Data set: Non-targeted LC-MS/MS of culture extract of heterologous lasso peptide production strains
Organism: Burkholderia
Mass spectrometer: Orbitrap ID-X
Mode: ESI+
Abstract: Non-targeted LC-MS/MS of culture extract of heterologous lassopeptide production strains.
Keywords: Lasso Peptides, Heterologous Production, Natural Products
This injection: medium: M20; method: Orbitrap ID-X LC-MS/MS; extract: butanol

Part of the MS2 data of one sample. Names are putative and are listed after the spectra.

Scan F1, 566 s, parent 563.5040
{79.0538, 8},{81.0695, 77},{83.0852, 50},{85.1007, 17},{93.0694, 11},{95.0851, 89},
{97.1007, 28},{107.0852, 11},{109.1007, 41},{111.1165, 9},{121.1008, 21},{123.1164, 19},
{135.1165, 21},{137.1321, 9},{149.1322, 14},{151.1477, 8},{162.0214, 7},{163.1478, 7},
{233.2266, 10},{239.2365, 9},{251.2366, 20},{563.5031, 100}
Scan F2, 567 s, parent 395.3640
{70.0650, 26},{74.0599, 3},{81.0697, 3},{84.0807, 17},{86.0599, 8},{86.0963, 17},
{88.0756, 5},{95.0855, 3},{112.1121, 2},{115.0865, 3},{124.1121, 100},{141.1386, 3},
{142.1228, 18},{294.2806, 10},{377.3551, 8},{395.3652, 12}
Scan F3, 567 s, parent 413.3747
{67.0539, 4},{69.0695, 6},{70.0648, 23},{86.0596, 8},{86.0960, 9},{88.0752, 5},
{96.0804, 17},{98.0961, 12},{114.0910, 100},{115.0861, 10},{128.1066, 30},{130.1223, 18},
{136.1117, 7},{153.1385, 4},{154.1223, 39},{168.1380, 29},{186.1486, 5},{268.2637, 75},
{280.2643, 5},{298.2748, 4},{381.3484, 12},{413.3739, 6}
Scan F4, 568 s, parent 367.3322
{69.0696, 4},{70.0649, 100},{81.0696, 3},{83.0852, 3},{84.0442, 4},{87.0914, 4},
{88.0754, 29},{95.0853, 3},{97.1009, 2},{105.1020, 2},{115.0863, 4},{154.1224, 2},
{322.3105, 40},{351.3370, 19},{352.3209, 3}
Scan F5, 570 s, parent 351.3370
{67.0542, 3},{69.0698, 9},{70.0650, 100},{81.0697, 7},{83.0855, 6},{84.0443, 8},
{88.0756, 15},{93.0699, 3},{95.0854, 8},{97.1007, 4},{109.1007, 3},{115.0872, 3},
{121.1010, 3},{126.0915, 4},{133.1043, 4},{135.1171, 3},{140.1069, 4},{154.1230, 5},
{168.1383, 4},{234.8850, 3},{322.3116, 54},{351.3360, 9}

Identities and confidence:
F1 (563.5040): Ion formula C36H67O4+; adduct and structure open. Confidence 0.99.
F2 (395.3640): Ion formula C24H47N2O2+; adduct and structure open.
F3 (413.3747): Ion formula C24H49N2O3+; adduct and structure open. Confidence 0.99.
F4 (367.3322): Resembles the [M+H]+ spectrum of FA 18:2 amide of ornithine (m/z 395.3268); the precursor differs by -CO. (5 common, 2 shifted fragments) Ion C22H43N2O2+, neutral C22H42N2O2. The scaffold is a hypothesis.
F5 (351.3370): Ion formula C22H43N2O+; adduct and structure open. Confidence 0.93.
